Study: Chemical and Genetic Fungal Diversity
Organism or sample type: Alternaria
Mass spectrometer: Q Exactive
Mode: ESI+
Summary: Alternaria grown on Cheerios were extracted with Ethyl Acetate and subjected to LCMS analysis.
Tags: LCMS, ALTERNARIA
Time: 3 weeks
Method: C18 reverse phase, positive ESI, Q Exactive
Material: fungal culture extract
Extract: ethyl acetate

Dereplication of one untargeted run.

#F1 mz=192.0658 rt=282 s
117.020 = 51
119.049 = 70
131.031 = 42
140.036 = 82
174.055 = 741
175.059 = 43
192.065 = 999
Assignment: Composition C10H10NO3+; not identified further.
Assigned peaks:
- 119.049 C8H7O+ (loss of C2H3NO2)
- 174.055 C10H8NO2+ (loss of H2O)
- 192.065 C10H10NO3+ (precursor)

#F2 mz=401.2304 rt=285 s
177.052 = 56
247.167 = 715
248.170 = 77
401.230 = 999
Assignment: Ion C22H34NaO5+, likely [M+Na]+ of C22H34O5; structure open. Likely class: Prenol lipids.
Ranked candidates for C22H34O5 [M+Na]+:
- 0.09 Tricycloalternarene 7b, COC1CCC2=C(CC3C(C(C)CCC(O)C(C)(C)O)=CCC3(C)O2)C1=O
- 0.07 Tricycloalternarene 7a, COC1CCC(=O)C2=C1OC1(C)CC=C(C(C)CCC(O)C(C)(C)O)C1C2
- 0.84 none of these
Assigned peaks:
- 177.052 C8H10NaO3+
- 247.167 C14H24NaO2+
- 401.230 C22H34NaO5+ (precursor)

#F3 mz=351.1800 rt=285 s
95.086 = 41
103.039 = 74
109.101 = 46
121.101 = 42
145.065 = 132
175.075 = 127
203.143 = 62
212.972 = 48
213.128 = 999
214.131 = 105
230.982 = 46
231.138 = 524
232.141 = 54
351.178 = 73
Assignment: Ion C19H27O6+, likely [M+H]+ of C19H26O6; structure open.
Assigned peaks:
- 95.086 C7H11+
- 103.039 C4H7O3+
- 109.101 C8H13+
- 145.065 C10H9O+
- 175.075 C11H11O2+
- 203.143 C14H19O+
- 213.128 C15H17O+
- 231.138 C15H19O2+
- 351.178 C19H27O6+ (precursor)

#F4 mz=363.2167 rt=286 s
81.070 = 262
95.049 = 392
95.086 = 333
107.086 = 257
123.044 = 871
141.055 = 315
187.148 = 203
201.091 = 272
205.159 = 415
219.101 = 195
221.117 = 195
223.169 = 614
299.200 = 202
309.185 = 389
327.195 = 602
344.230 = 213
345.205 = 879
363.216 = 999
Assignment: Composition C21H31O5+; not identified further. Likely class: Prenol lipids.
Assigned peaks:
- 81.070 C6H9+
- 95.049 C6H7O+
- 95.086 C7H11+
- 107.086 C8H11+
- 123.044 C7H7O2+
- 141.055 C7H9O3+
- 187.148 C14H19+
- 201.091 C13H13O2+
- 205.159 C14H21O+
- 219.101 C13H15O3+
- 221.117 C13H17O3+
- 223.169 C14H23O2+
- 299.200 C20H27O2+ (loss of CH2O2 + H2O)
- 309.185 C21H25O2+ (loss of 3 H2O)
- 327.195 C21H27O3+ (loss of 2 H2O)
- 345.205 C21H29O4+ (loss of H2O)
- 363.216 C21H31O5+ (precursor)

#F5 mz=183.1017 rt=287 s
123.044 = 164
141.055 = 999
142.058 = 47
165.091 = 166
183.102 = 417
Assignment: Composition C10H15O3+; not identified further.
Assigned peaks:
- 123.044 C7H7O2+ (loss of C3H8O)
- 141.055 C7H9O3+ (loss of C3H6)
- 165.091 C10H13O2+ (loss of H2O)
- 183.102 C10H15O3+ (precursor)

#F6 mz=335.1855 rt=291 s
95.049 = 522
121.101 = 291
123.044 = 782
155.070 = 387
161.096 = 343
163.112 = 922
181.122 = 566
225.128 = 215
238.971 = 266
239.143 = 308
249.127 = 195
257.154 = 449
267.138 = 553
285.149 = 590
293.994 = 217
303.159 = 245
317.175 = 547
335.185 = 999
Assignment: Composition C19H27O5+; not identified further.
Assigned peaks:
- 95.049 C6H7O+
- 123.044 C7H7O2+
- 155.070 C8H11O3+
- 161.096 C11H13O+
- 163.112 C11H15O+
- 181.122 C11H17O2+
- 225.128 C16H17O+
- 239.143 C17H19O+ (loss of C2H8O4)
- 249.127 C18H17O+ (loss of CH10O4)
- 257.154 C17H21O2+ (loss of C2H6O3)
- 267.138 C18H19O2+ (loss of CH8O3)
- 285.149 C18H21O3+ (loss of CH6O2)
- 303.159 C18H23O4+ (loss of CH4O)
- 317.175 C19H25O4+ (loss of H2O)
- 335.185 C19H27O5+ (precursor)

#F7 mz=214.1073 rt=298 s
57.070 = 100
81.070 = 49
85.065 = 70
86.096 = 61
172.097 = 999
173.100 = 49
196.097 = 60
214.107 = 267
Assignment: Composition C10H16NO4+; not identified further.
Assigned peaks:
- 57.070 C4H9+
- 81.070 C6H9+
- 85.065 C5H9O+
- 86.096 C5H12N+
- 172.097 C8H14NO3+ (loss of C2H2O)
- 196.097 C10H14NO3+ (loss of H2O)
- 214.107 C10H16NO4+ (precursor)

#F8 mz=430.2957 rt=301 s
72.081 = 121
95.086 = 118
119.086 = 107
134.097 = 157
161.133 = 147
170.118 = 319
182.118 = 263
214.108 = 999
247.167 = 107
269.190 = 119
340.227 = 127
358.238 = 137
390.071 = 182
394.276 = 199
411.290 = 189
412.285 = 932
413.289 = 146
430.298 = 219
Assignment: Level 3: C26H39NO4 | [M+H]+ | CCC(C)c1c(O)c(C(=O)C2C3C(C)CC(C)CC3C=CC2C2(C)OC2C)c(O)n1C or isomer.
Assigned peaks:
- 95.086 C7H11+
- 119.086 C9H11+
- 161.133 C12H17+
- 170.118 C9H16NO2+
- 182.118 C10H16NO2+
- 214.108 C10H16NO4+
- 340.227 C22H30NO2+ (loss of C4H10O2)
- 358.238 C22H32NO3+ (loss of C4H8O)
- 394.276 C26H36NO2+ (loss of 2 H2O)
- 412.285 C26H38NO3+ (loss of H2O)
- 430.298 C26H40NO4+ (precursor)

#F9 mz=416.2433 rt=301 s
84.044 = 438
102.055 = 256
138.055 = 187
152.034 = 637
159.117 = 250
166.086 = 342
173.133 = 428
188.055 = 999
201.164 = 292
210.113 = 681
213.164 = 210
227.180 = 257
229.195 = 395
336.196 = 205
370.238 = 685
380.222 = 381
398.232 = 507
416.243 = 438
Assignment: Ion C24H34NO5+, likely [M+H]+ of C24H33NO5; structure open.
Assigned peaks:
- 84.044 C4H6NO+
- 102.055 C4H8NO2+
- 138.055 C7H8NO2+
- 152.034 C7H6NO3+
- 159.117 C12H15+
- 166.086 C9H12NO2+
- 173.133 C13H17+
- 188.055 C7H10NO5+
- 201.164 C15H21+
- 210.113 C11H16NO3+
- 213.164 C16H21+
- 227.180 C17H23+
- 229.195 C17H25+
- 336.196 C22H26NO2+ (loss of C2H8O3)
- 370.238 C23H32NO3+ (loss of CH2O2)
- 380.222 C24H30NO3+ (loss of 2 H2O)
- 398.232 C24H32NO4+ (loss of H2O)
- 416.243 C24H34NO5+ (precursor)

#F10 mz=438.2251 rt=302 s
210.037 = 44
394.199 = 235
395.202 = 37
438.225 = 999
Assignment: Ion C24H33NNaO5+, likely [M+Na]+ of C24H33NO5; structure open.
Assigned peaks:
- 210.037 C7H9NNaO5+
- 394.199 C22H29NNaO4+ (loss of C2H4O)
- 438.225 C24H33NNaO5+ (precursor)

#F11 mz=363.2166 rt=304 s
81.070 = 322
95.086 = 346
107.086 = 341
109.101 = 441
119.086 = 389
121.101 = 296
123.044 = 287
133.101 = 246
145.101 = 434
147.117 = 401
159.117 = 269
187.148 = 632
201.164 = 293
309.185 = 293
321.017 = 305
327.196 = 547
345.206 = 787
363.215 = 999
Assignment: Composition C21H31O5+; not identified further.
Assigned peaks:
- 81.070 C6H9+
- 95.086 C7H11+
- 107.086 C8H11+
- 109.101 C8H13+
- 119.086 C9H11+
- 123.044 C7H7O2+
- 133.101 C10H13+
- 145.101 C11H13+
- 147.117 C11H15+
- 159.117 C12H15+
- 187.148 C14H19+
- 201.164 C15H21+
- 309.185 C21H25O2+ (loss of 3 H2O)
- 327.196 C21H27O3+ (loss of 2 H2O)
- 345.206 C21H29O4+ (loss of H2O)
- 363.215 C21H31O5+ (precursor)

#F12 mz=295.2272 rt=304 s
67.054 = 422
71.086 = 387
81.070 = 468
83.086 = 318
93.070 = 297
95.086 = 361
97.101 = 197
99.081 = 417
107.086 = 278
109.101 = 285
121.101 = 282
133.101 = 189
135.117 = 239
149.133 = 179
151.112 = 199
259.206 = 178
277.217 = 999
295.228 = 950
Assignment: Composition C18H31O3+; not identified further.
Assigned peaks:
- 67.054 C5H7+
- 71.086 C5H11+
- 81.070 C6H9+
- 83.086 C6H11+
- 93.070 C7H9+
- 95.086 C7H11+
- 97.101 C7H13+
- 99.081 C6H11O+
- 107.086 C8H11+
- 109.101 C8H13+
- 133.101 C10H13+
- 135.117 C10H15+
- 149.133 C11H17+
- 151.112 C10H15O+
- 259.206 C18H27O+ (loss of 2 H2O)
- 277.217 C18H29O2+ (loss of H2O)
- 295.228 C18H31O3+ (precursor)

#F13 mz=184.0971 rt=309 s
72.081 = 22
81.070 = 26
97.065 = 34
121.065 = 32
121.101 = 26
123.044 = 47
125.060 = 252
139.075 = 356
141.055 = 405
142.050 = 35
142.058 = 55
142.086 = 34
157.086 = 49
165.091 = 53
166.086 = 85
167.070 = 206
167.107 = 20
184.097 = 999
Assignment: Ion C9H14NO3+, likely [M+H]+ of C9H13NO3; structure open.
Ranked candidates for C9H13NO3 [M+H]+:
- 0.19 3-Aipta, CC(=O)C1=C(O)C(C(C)C)NC1=O
- 0.81 none of these
Assigned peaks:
- 72.081 C4H10N+
- 81.070 C6H9+
- 97.065 C6H9O+ (loss of C3H5NO2)
- 121.065 C8H9O+ (loss of CH5NO2)
- 123.044 C7H7O2+ (loss of C2H7NO)
- 125.060 C7H9O2+ (loss of C2H5NO)
- 139.075 C8H11O2+ (loss of CH3NO)
- 141.055 C7H9O3+ (loss of C2H5N)
- 142.050 C6H8NO3+ (loss of C3H6)
- 142.086 C7H12NO2+ (loss of C2H2O)
- 157.086 C8H13O3+ (loss of HCN)
- 166.086 C9H12NO2+ (loss of H2O)
- 167.070 C9H11O3+ (loss of NH3)
- 184.097 C9H14NO3+ (precursor)

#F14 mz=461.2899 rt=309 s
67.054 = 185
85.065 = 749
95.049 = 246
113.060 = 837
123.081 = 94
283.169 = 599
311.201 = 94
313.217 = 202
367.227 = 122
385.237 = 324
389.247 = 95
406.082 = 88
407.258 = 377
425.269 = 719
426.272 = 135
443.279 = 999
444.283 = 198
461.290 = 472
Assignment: Composition C27H41O6+; not identified further.
Assigned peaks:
- 67.054 C5H7+
- 85.065 C5H9O+
- 95.049 C6H7O+
- 113.060 C6H9O2+
- 123.081 C8H11O+
- 283.169 C19H23O2+
- 311.201 C21H27O2+
- 313.217 C21H29O2+
- 367.227 C24H31O3+ (loss of C3H10O3)
- 385.237 C24H33O4+ (loss of C3H8O2)
- 389.247 C27H33O2+ (loss of H8O4)
- 407.258 C27H35O3+ (loss of 3 H2O)
- 425.269 C27H37O4+ (loss of 2 H2O)
- 443.279 C27H39O5+ (loss of H2O)
- 461.290 C27H41O6+ (precursor)

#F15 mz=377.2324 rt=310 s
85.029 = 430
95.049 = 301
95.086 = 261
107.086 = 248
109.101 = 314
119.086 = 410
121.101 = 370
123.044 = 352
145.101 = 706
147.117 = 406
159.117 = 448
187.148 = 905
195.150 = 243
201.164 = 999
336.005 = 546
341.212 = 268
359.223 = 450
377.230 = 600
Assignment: Composition C22H33O5+; not identified further.
Assigned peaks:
- 85.029 C4H5O2+
- 95.049 C6H7O+
- 95.086 C7H11+
- 107.086 C8H11+
- 109.101 C8H13+
- 119.086 C9H11+
- 123.044 C7H7O2+
- 145.101 C11H13+
- 147.117 C11H15+
- 159.117 C12H15+
- 187.148 C14H19+
- 201.164 C15H21+
- 341.212 C22H29O3+ (loss of 2 H2O)
- 359.223 C22H31O4+ (loss of H2O)
- 377.230 C22H33O5+ (precursor)

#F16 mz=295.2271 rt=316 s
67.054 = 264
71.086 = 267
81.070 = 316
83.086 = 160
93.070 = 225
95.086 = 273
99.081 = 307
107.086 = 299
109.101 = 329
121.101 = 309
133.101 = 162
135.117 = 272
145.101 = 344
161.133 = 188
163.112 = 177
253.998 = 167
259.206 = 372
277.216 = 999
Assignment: Level 3: C18H30O3 | [M+H]+ | FA 18:3;O or isomer. Class: fatty acid.
Assigned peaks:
- 81.070 C6H9+
- 83.086 C6H11+
- 93.070 C7H9+
- 95.086 C7H11+
- 99.081 C6H11O+
- 107.086 C8H11+
- 109.101 C8H13+
- 133.101 C10H13+
- 135.117 C10H15+
- 145.101 C11H13+
- 161.133 C12H17+
- 163.112 C11H15O+
- 259.206 C18H27O+ (loss of 2 H2O)
- 277.216 C18H29O2+ (loss of H2O)

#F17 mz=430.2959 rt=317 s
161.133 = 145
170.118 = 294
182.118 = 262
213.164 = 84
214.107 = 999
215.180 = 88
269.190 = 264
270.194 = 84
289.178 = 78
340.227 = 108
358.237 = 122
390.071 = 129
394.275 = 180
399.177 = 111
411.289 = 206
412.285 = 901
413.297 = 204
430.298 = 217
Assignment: Level 3: C26H39NO4 | [M+H]+ | CCC(C)c1c(O)c(C(=O)C2C3C(C)CC(C)CC3C=CC2C2(C)OC2C)c(O)n1C or isomer.
Assigned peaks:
- 161.133 C12H17+
- 170.118 C9H16NO2+
- 182.118 C10H16NO2+
- 213.164 C16H21+
- 214.107 C10H16NO4+
- 215.180 C16H23+
- 340.227 C22H30NO2+ (loss of C4H10O2)
- 358.237 C22H32NO3+ (loss of C4H8O)
- 394.275 C26H36NO2+ (loss of 2 H2O)
- 412.285 C26H38NO3+ (loss of H2O)
- 430.298 C26H40NO4+ (precursor)

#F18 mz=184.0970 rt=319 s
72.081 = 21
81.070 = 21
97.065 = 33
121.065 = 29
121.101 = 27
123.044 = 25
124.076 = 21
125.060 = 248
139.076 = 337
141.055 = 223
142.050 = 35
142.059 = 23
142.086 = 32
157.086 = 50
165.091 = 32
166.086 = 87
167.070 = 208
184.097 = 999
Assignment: Ion C9H14NO3+, likely [M+H]+ of C9H13NO3; structure open.
Ranked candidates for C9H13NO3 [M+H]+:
- 0.20 3-Aipta, CC(=O)C1=C(O)C(C(C)C)NC1=O
- 0.80 none of these
Assigned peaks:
- 72.081 C4H10N+
- 81.070 C6H9+
- 97.065 C6H9O+ (loss of C3H5NO2)
- 121.065 C8H9O+ (loss of CH5NO2)
- 123.044 C7H7O2+ (loss of C2H7NO)
- 124.076 C7H10NO+ (loss of C2H4O2)
- 125.060 C7H9O2+ (loss of C2H5NO)
- 139.076 C8H11O2+ (loss of CH3NO)
- 141.055 C7H9O3+ (loss of C2H5N)
- 142.050 C6H8NO3+ (loss of C3H6)
- 142.086 C7H12NO2+ (loss of C2H2O)
- 157.086 C8H13O3+ (loss of HCN)
- 166.086 C9H12NO2+ (loss of H2O)
- 167.070 C9H11O3+ (loss of NH3)
- 184.097 C9H14NO3+ (precursor)

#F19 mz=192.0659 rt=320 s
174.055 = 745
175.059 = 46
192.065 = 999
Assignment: Composition C10H10NO3+; not identified further.
Assigned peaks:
- 174.055 C10H8NO2+ (loss of H2O)
- 192.065 C10H10NO3+ (precursor)

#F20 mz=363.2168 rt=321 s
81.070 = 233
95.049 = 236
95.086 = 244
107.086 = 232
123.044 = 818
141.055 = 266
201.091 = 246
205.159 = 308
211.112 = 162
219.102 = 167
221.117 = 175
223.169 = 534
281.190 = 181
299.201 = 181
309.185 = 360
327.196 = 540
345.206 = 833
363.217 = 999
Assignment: Composition C21H31O5+; not identified further. Likely class: Prenol lipids.
Assigned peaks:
- 81.070 C6H9+
- 95.049 C6H7O+
- 95.086 C7H11+
- 107.086 C8H11+
- 123.044 C7H7O2+
- 141.055 C7H9O3+
- 201.091 C13H13O2+
- 205.159 C14H21O+
- 219.102 C13H15O3+
- 221.117 C13H17O3+
- 223.169 C14H23O2+
- 281.190 C20H25O+ (loss of CH6O4)
- 299.201 C20H27O2+ (loss of CH2O2 + H2O)
- 309.185 C21H25O2+ (loss of 3 H2O)
- 327.196 C21H27O3+ (loss of 2 H2O)
- 345.206 C21H29O4+ (loss of H2O)
- 363.217 C21H31O5+ (precursor)

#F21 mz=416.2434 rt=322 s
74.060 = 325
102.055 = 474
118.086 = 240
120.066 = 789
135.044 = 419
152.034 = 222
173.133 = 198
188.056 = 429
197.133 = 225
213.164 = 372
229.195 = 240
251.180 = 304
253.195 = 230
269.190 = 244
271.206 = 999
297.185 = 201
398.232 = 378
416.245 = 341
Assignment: Composition C24H34NO5+; not identified further.
Assigned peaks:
- 74.060 C3H8NO+
- 102.055 C4H8NO2+
- 118.086 C5H12NO2+
- 120.066 C4H10NO3+
- 135.044 C8H7O2+
- 152.034 C7H6NO3+
- 173.133 C13H17+
- 188.056 C7H10NO5+
- 197.133 C15H17+
- 213.164 C16H21+
- 229.195 C17H25+
- 251.180 C19H23+
- 253.195 C19H25+
- 269.190 C19H25O+
- 271.206 C19H27O+
- 297.185 C20H25O2+
- 398.232 C24H32NO4+ (loss of H2O)
- 416.245 C24H34NO5+ (precursor)

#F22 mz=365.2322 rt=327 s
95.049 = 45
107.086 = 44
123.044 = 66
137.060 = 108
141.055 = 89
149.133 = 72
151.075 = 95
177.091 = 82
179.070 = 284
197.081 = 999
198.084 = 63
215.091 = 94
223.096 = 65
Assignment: Composition C21H33O5+; not identified further.
Assigned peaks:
- 95.049 C6H7O+
- 107.086 C8H11+
- 123.044 C7H7O2+
- 137.060 C8H9O2+
- 141.055 C7H9O3+
- 149.133 C11H17+
- 151.075 C9H11O2+
- 177.091 C11H13O2+
- 179.070 C10H11O3+
- 197.081 C10H13O4+
- 215.091 C10H15O5+
- 223.096 C12H15O4+

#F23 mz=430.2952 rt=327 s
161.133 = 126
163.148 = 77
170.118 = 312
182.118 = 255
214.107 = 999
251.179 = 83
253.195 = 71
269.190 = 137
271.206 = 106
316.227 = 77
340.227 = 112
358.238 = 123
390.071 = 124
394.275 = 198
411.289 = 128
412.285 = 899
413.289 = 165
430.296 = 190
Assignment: [M+H]+ of C26H39NO4; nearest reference CCC(C)c1c(O)c(C(=O)C2C3C(C)CC(C)CC3C=CC2C2(C)OC2C)c(O)n1C, or a close isomer.
Assigned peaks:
- 161.133 C12H17+
- 163.148 C12H19+
- 170.118 C9H16NO2+
- 182.118 C10H16NO2+
- 214.107 C10H16NO4+
- 316.227 C20H30NO2+
- 340.227 C22H30NO2+ (loss of C4H10O2)
- 358.238 C22H32NO3+ (loss of C4H8O)
- 394.275 C26H36NO2+ (loss of 2 H2O)
- 412.285 C26H38NO3+ (loss of H2O)
- 430.296 C26H40NO4+ (precursor)

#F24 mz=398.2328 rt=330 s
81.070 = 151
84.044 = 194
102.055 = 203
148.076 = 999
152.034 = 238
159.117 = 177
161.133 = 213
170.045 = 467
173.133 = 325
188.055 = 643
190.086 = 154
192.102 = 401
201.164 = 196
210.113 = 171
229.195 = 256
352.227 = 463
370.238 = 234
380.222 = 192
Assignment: Ion C24H32NO4+, likely [M+H]+ of C24H31NO4; structure open.
Assigned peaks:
- 81.070 C6H9+
- 84.044 C4H6NO+
- 102.055 C4H8NO2+
- 148.076 C9H10NO+
- 152.034 C7H6NO3+
- 159.117 C12H15+
- 161.133 C12H17+
- 170.045 C7H8NO4+
- 173.133 C13H17+
- 190.086 C11H12NO2+
- 192.102 C11H14NO2+
- 201.164 C15H21+
- 210.113 C11H16NO3+
- 229.195 C17H25+
- 352.227 C23H30NO2+ (loss of CH2O2)
- 370.238 C23H32NO3+ (loss of CO)
- 380.222 C24H30NO3+ (loss of H2O)

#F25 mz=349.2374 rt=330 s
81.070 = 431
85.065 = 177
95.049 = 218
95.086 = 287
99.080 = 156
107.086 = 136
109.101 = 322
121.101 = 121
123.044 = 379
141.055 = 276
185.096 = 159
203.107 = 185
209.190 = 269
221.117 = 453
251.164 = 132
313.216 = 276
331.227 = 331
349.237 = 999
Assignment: Composition C21H33O4+; not identified further. Likely class: Prenol lipids.
Assigned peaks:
- 81.070 C6H9+
- 85.065 C5H9O+
- 95.049 C6H7O+
- 95.086 C7H11+
- 99.080 C6H11O+
- 107.086 C8H11+
- 109.101 C8H13+
- 123.044 C7H7O2+
- 141.055 C7H9O3+
- 185.096 C13H13O+
- 203.107 C13H15O2+
- 209.190 C14H25O+
- 221.117 C13H17O3+
- 251.164 C15H23O3+ (loss of C6H10O)
- 313.216 C21H29O2+ (loss of 2 H2O)
- 331.227 C21H31O3+ (loss of H2O)
- 349.237 C21H33O4+ (precursor)

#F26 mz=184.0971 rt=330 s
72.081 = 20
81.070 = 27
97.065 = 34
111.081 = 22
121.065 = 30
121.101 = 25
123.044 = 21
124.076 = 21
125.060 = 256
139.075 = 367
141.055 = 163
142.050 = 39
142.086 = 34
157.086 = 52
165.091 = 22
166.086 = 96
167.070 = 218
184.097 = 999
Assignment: Ion C9H14NO3+, likely [M+H]+ of C9H13NO3; structure open.
Ranked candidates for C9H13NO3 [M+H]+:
- 0.20 3-Aipta, CC(=O)C1=C(O)C(C(C)C)NC1=O
- 0.80 none of these
Assigned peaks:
- 72.081 C4H10N+
- 81.070 C6H9+
- 97.065 C6H9O+ (loss of C3H5NO2)
- 111.081 C7H11O+ (loss of C2H3NO2)
- 121.065 C8H9O+ (loss of CH5NO2)
- 123.044 C7H7O2+ (loss of C2H7NO)
- 124.076 C7H10NO+ (loss of C2H4O2)
- 125.060 C7H9O2+ (loss of C2H5NO)
- 139.075 C8H11O2+ (loss of CH3NO)
- 141.055 C7H9O3+ (loss of C2H5N)
- 142.050 C6H8NO3+ (loss of C3H6)
- 142.086 C7H12NO2+ (loss of C2H2O)
- 157.086 C8H13O3+ (loss of HCN)
- 166.086 C9H12NO2+ (loss of H2O)
- 167.070 C9H11O3+ (loss of NH3)
- 184.097 C9H14NO3+ (precursor)

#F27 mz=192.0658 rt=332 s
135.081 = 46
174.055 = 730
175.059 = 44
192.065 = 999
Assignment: Composition C10H10NO3+; not identified further.
Assigned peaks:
- 174.055 C10H8NO2+ (loss of H2O)
- 192.065 C10H10NO3+ (precursor)

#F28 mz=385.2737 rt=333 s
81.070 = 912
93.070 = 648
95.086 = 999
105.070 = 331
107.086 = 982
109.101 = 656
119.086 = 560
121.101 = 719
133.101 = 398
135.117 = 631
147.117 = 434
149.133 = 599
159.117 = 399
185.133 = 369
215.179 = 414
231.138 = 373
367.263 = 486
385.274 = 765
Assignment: Composition C25H37O3+; not identified further.
Assigned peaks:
- 81.070 C6H9+
- 93.070 C7H9+
- 95.086 C7H11+
- 105.070 C8H9+
- 107.086 C8H11+
- 109.101 C8H13+
- 119.086 C9H11+
- 133.101 C10H13+
- 135.117 C10H15+
- 147.117 C11H15+
- 149.133 C11H17+
- 159.117 C12H15+
- 185.133 C14H17+
- 215.179 C16H23+
- 231.138 C15H19O2+
- 367.263 C25H35O2+ (loss of H2O)
- 385.274 C25H37O3+ (precursor)

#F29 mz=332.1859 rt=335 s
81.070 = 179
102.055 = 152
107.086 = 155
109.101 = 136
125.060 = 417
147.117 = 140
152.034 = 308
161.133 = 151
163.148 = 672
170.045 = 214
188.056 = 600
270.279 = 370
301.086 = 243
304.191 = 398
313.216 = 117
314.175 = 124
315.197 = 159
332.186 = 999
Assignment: Composition C19H26NO4+; not identified further.
Assigned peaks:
- 81.070 C6H9+
- 102.055 C4H8NO2+
- 107.086 C8H11+
- 109.101 C8H13+
- 125.060 C7H9O2+
- 147.117 C11H15+
- 152.034 C7H6NO3+
- 161.133 C12H17+
- 163.148 C12H19+
- 170.045 C7H8NO4+
- 304.191 C18H26NO3+ (loss of CO)
- 314.175 C19H24NO3+ (loss of H2O)
- 332.186 C19H26NO4+ (precursor)
